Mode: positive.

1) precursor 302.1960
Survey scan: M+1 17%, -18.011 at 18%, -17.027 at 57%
strong (>30%): 99.044 [C5H7O2+] 123.080 [C8H11O+] 160.010
-> Composition C15H28NO5+; not identified further. Estimated probability 0.96. It comes off at 3.3 min. Collision energy 30.

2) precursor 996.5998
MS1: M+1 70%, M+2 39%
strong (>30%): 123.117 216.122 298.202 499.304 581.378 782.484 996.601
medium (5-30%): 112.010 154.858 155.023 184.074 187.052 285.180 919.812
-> Unknown. It comes off at 3.3 min. Collision energy 30.

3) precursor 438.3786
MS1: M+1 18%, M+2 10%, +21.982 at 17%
strong (>30%): 57.070 [C4H9+] 89.059 133.086 239.148 [C10H23O6+]
medium (5-30%): 71.085 [C5H11+] 85.101 [C6H13+] 91.993 222.242 379.282 421.349 433.338
-> Likely formula C23H48O6 ([M+NH4]+, ion C23H52NO6+). Estimated probability 0.96. It comes off at 3.3 min. Collision energy 30.
Candidates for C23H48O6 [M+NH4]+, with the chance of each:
  2-[2-[2-[2-(2-tridecoxyethoxy)ethoxy]ethoxy]ethoxy]ethanol, CCCCCCCCCCCCCOCCOCCOCCOCCOCCO (0.30)
  something else (0.70)

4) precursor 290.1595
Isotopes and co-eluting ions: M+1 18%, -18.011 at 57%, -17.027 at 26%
strong (>30%): 127.075 [C7H11O2+] 169.086 [C9H13O3+] 227.127 [C12H19O4+ loss of CH5NO2]
medium (5-30%): 92.978 185.966 209.116 222.271
-> Likely formula C13H20O6 ([M+NH4]+, ion C13H24NO6+). Estimated probability 0.91. It comes off at 3.3 min. Collision energy 30.

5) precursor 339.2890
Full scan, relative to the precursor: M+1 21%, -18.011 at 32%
strong (>30%): 69.070 [C5H9+] 97.101 [C7H13+] 109.101 [C8H13+] 123.080 [C8H11O+] 339.289 [precursor]
medium (5-30%): 295.826 318.912
-> Composition C21H39O3+; not identified further. May be an in-source fragment. Estimated probability 0.97. It comes off at 3.3 min. Collision energy 30.

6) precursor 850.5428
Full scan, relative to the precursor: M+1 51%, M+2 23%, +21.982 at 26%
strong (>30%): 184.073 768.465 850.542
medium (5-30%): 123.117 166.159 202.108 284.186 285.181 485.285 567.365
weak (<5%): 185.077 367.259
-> No confident match or formula. It comes off at 3.4 min. Collision energy 30.

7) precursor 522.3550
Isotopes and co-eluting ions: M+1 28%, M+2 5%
strong (>30%): 104.107 [C5H14NO+] 184.073 [C5H15NO4P+]
medium (5-30%): 86.096 [C5H12N+] 504.344 [C26H51NO6P+ loss of H2O] 522.355 [precursor]
-> lysophosphatidylcholine; LPC 18:1; C26H52NO7P; [M+H]+. It comes off at 3.4 min. Collision energy 30.

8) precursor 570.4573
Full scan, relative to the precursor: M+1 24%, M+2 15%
strong (>30%): 89.060 [C4H9O2+] 133.086 [C6H13O3+] 177.113 [C8H17O4+]
medium (5-30%): 74.097 124.054 212.248 371.228 [C16H35O9+]
-> Likely formula C29H60O9 ([M+NH4]+, ion C29H64NO9+). Estimated probability 0.94. It comes off at 3.4 min. Collision energy 30.
Candidates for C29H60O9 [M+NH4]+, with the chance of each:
  CCCCCCCCCCCC(C)OCCOCCOCCOCCOCCOCCOCCOCCO (0.26)
  CCCCCCCCCCCCCOCCOCCOCCOCCOCCOCCOCCOCCO (0.14)
  CCCCCCCCCCC(CC)OCCOCCOCCOCCOCCOCCOCCOCCO (in silico) (0.04)
  CCCCCCC(CCCCCC)OCCOCCOCCOCCOCCOCCOCCOCCO (in silico) (0.03)
  something else (0.53)

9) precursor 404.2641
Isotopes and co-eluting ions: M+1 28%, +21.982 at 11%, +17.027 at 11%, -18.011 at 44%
strong (>30%): 88.112 [C5H14N+] 97.065 [C6H9O+] 99.044 [C5H7O2+] 113.060 [C6H9O2+]
-> Composition C20H38NO7+; not identified further. Estimated probability 0.90. It comes off at 3.4 min. Collision energy 30.

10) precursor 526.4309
strong (>30%): 88.112 89.060 133.086 177.112
medium (5-30%): 74.065 102.128 123.116 [C9H15+] 173.026 327.200
-> Composition C27H60NO8+; not identified further. Class: Organooxygen compounds. Estimated probability 0.99. It comes off at 3.4 min. Collision energy 30.

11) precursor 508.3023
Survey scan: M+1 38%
strong (>30%): 367.284 [C22H39O4+]
medium (5-30%): 72.081 [C4H10N+] 88.112 [C5H14N+] 95.085 [C7H11+] 109.102 [C8H13+]
weak (<5%): 184.073 [C5H15NO4P+] 339.288 [C21H39O3+] 368.291 [C18H43NO4P+]
-> Likely formula C24H46NO8P ([M+H]+, ion C24H47NO8P+). Estimated probability 0.94. It comes off at 3.4 min. Collision energy 30.
Candidates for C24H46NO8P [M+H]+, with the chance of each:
  CCCCCCCCC=CCCCCCCCC(=O)OCC(COP(=O)(O)OCCN)OC=O (in silico) (0.07)
  CCCCCCCCC=CCCCCCCCC(=O)OC(COC=O)COP(=O)(O)OCCN (in silico) (0.04)
  something else (0.89)

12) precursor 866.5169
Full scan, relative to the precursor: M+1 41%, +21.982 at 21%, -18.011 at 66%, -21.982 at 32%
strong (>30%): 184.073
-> Not annotated. It comes off at 3.4 min. Collision energy 30.

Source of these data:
Organism: Caenorhabditis elegans
Instrument: Thermo Orbitrap ID-X Tribrid
Time: day 1 adult
Medium: NGM plates with OP50, 51 mM NaCl
Method: positive mode lipidomics, C18
Material: whole worms (day 1 adults)
Genotype: osm-8(dr170) mutant
This injection: sample source: C.Elegans tissue
Data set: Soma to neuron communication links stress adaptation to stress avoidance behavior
